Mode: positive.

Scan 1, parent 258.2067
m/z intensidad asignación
81.0702 6 C6H9+
83.0858 4 C6H11+
95.0857 12 C7H11+
97.1013 4 C7H13+
107.0857 4 C8H11+
109.1014 4
121.1013 9 C9H13+
124.1123 3
135.1170 5 C10H15+
138.1279 5 C9H16N+
152.1436 3
177.1640 10 C13H21+ loss of CH7NO3
187.1484 3
194.1906 25 C13H24N+ loss of CH2O2 + H2O
195.1746 5 C13H23O+ loss of CH5NO2
212.2013 4 C13H26NO+ loss of CH2O2
222.1856 12 C14H24NO+ loss of 2 H2O
240.1962 100 C14H26NO2+ loss of H2O
What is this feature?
Ion C14H28NO3+, likely [M+H]+ of C14H27NO3; structure open. Class: Fatty Acyls. RT 7.9 min.
Candidates for C14H27NO3 [M+H]+, with the chance of each: 12% 14-amino-14-oxotetradecanoic acid, NC(=O)CCCCCCCCCCCCC(=O)O (in silico); 6% 14-amino-7-oxotetradecanoic acid, NCCCCCCCC(=O)CCCCCC(=O)O; 82% something else

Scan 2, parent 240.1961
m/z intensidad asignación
81.0702 17 C6H9+
83.0858 9 C6H11+
93.0701 9 C7H9+
95.0857 33 C7H11+
97.1012 12 C7H13+
100.1122 35 C6H14N+
107.0859 15 C8H11+
109.1015 10 C8H13+
121.1013 25 C9H13+
124.1121 11 C8H14N+
135.1171 11 C10H15+
138.1278 11 C9H16N+
167.1541 14
177.1638 17 C13H21+ loss of CH5NO2
194.1906 48 C13H24N+ loss of CH2O2
212.2012 9 C13H26NO+ loss of CO
222.1851 20 C14H24NO+ loss of H2O
240.1962 100 C14H26NO2+ precursor
What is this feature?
Composition C14H26NO2+; not identified further. RT 8.0 min.

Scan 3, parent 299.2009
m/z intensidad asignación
91.0543 18 C7H7+
93.0700 21 C7H9+
95.0857 25 C7H11+
105.0701 18 C8H9+
117.0700 17 C9H9+
119.0857 24 C9H11+
129.0700 26 C10H9+
131.0857 23 C10H11+
133.1013 18 C10H13+
143.0857 23 C11H11+
145.1013 16 C11H13+
157.1014 26 C12H13+
169.1014 20 C13H13+
171.1170 30 C13H15+
183.1170 16 C14H15+
197.1326 16 C15H17+
281.1904 15 C20H25O+ loss of H2O
299.2009 100 C20H27O2+ precursor
Annotation?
Composition C20H27O2+; not identified further. RT 8.0 min.

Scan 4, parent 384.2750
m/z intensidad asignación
81.0701 26 C6H9+
91.0543 48 C7H7+
93.0700 29 C7H9+
105.0700 61 C8H9+
117.0700 29 C9H9+
119.0857 57 C9H11+
129.0700 27 C10H9+
131.0857 32 C10H11+
133.1013 26 C10H13+
143.0857 26 C11H11+
145.1013 45 C11H13+
147.1170 100 C11H15+
157.1013 26 C12H13+
169.1013 34 C13H13+
171.1170 31 C13H15+
187.1120 28 C13H15O+
205.1226 43 C13H17O2+
299.2009 62 C20H27O2+ loss of CH11NO3
Annotation?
Ion C21H38NO5+, likely [M+NH4]+ of C21H34O5; structure open. RT 8.0 min.

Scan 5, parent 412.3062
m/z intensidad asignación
81.0701 50 C6H9+
91.0544 64 C7H7+
93.0700 55 C7H9+
95.0857 41 C7H11+
105.0700 79 C8H9+
107.0860 49 C8H11+
109.0651 41 C7H9O+
119.0857 92 C9H11+
133.1013 67 C10H13+
145.1013 55 C11H13+
147.1171 100 C11H15+
157.1015 44 C12H13+
169.1011 58 C13H13+
171.1172 54 C13H15+
185.1330 44 C14H17+
187.1119 46 C13H15O+
205.1226 68 C13H17O2+
299.2009 74 C20H27O2+
Best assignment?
Composition C23H42NO5+; not identified further. RT 8.0 min.

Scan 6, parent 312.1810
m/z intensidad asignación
105.0700 14 C8H9+
107.0857 11 C8H11+
113.0235 10 C5H5O3+
119.0857 12 C9H11+
121.0650 9 C8H9O+
131.0857 11 C10H11+
147.1170 38 C11H15+
149.0963 10 C10H13O+
151.0755 31 C9H11O2+
157.1014 10 C12H13+
161.0600 18 C10H9O2+
171.1172 9 C13H15+
175.1120 37 C12H15O+
177.0910 11 C11H13O2+
179.0705 28 C10H11O3+
189.1276 37 C13H17O+
217.1227 87 C14H17O2+ loss of C2H9NO3
235.1332 100 C14H19O3+ loss of C2H7NO2
What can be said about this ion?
Composition C16H26NO5+; not identified further. RT 8.0 min.

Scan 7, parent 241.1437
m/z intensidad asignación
93.0700 13 C7H9+
95.0856 14 C7H11+
107.0857 31 C8H11+
119.0856 16 C9H11+
121.1013 100 C9H13+
123.0807 15 C8H11O+
125.0963 40 C8H13O+
135.1169 87 C10H15+
145.1014 18 C11H13+ loss of C2H8O4
159.1175 13 C12H15+ loss of CH6O4
163.1120 52 C11H15O+ loss of C2H6O3
165.0910 12 C10H13O2+ loss of C3H8O2
177.1275 21 C12H17O+ loss of CH2O2 + H2O
181.1224 35 C11H17O2+ loss of C2H4O2
205.1227 52 C13H17O2+ loss of 2 H2O
209.1171 17 C12H17O3+ loss of CH4O
223.1324 36 C13H19O3+ loss of H2O
241.1424 58 C13H21O4+ precursor
Identity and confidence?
Ion C13H21O4+, likely [M+H]+ of C13H20O4; structure open. RT 8.0 min.

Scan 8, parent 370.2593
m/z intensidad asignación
79.0545 44 C6H7+
81.0702 59 C6H9+
87.0443 62 C4H7O2+
91.0543 67 C7H7+
93.0701 68 C7H9+
95.0857 57 C7H11+
99.0442 100 C5H7O2+
105.0701 46 C8H9+
111.0806 45 C7H11O+
117.0701 65 C9H9+
119.0857 59 C9H11+
129.0699 45 C10H9+
131.0857 71 C10H11+
133.1013 58 C10H13+
139.0756 66 C8H11O2+
145.1014 55 C11H13+
159.1172 40 C12H15+
187.1485 50 C14H19+
Which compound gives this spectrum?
Composition C20H36NO5+; not identified further. RT 8.0 min.

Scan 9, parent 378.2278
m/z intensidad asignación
91.0545 9 C7H7+
93.0701 13 C7H9+
95.0491 13 C6H7O+
95.0857 10 C7H11+
107.0853 13 C8H11+
133.1010 10 C10H13+
135.0806 44 C9H11O+
179.1069 100 C11H15O2+
219.0661 12 C12H11O4+
223.1324 33 C13H19O3+
233.0812 15 C13H13O4+
297.1856 11 C20H25O2+ loss of CH7NO3
315.1589 22 C19H23O4+ loss of C2H9NO
315.1943 10
343.1537 25
343.1912 18 C21H27O4+ loss of H2O + NH3
361.1646 34
361.2025 19 C21H29O5+ loss of NH3
Best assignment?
Ion C21H32NO5+, likely [M+NH4]+ of C21H28O5; structure open. Class: Benzene and substituted derivatives. RT 8.1 min.
Candidates for C21H28O5 [M+NH4]+, with the chance of each: 24% CC(C)(c1ccc(OCCO)cc1)c1ccc(OCCOCCO)cc1; 76% something else

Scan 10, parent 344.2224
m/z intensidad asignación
81.0702 15 C6H9+
91.0545 25 C7H7+
93.0701 16 C7H9+
95.0857 20 C7H11+
98.0602 17 C5H8NO+
113.0598 22 C6H9O2+
119.0856 19 C9H11+
123.0810 21 C8H11O+
131.0858 16 C10H11+
133.1014 20 C10H13+
145.0861 17 C7H13O3+
157.1013 21 C12H13+
165.0914 48 C10H13O2+
185.0963 71 C13H13O+
202.1229 15 C13H16NO+
207.1019 46 C12H15O3+
225.1128 18
344.2231 100 C21H30NO3+ precursor
Annotation?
Composition C21H30NO3+; not identified further. RT 8.1 min.

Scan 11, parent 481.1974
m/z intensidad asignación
79.0545 6 C6H7+
81.0702 7 C6H9+
93.0700 7 C7H9+
105.0701 5 C8H9+
107.0857 7 C8H11+
109.0650 5 C7H9O+
119.0857 6 C9H11+
143.0854 5 C11H11+
147.0806 7 C10H11O+
150.0916 100 C9H12NO+
272.0917 6 C15H14NO4+
284.0918 9 C16H14NO4+
326.1024 8 C18H16NO5+
344.1157 10
421.1766 6 C24H25N2O5+ loss of C2H4O2
431.1606 6 C25H23N2O5+ loss of CH6O2
435.1921 20 C25H27N2O5+ loss of CH2O2
463.1832 10
What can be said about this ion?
Ion C26H29N2O7+, likely [M+H]+ of C26H28N2O7; structure open. RT 8.1 min.

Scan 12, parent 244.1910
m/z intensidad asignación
81.0701 7 C6H9+
83.0858 8 C6H11+
93.0700 7 C7H9+
95.0856 4
97.0649 4
107.0856 6 C8H11+
109.1013 3
111.0805 4
121.1013 5 C9H13+
135.1169 3
149.1327 31 C11H17+ loss of C2H9NO3
159.1171 6 C12H15+ loss of CH11NO3
166.1593 23 C11H20N+ loss of C2H6O3
167.1432 14 C11H19O+ loss of C2H7NO2
177.1276 4 C12H17O+ loss of CH9NO2
184.1699 5 C11H22NO+ loss of C2H4O2
194.1542 13 C12H20NO+ loss of CH6O2
212.1647 100 C12H22NO2+ loss of CH4O
Identity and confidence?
Composition C13H26NO3+; not identified further. Class: Fatty Acyls. RT 8.1 min.

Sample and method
Source given for the study: Ocean Environmental Samples
MS platform: Q Exactive
Study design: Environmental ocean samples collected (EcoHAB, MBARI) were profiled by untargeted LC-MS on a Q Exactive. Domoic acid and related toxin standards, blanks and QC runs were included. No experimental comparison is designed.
Method: Q Exactive
Title: 220420 EcoHABMBARI0421 EnvMetabOrbi
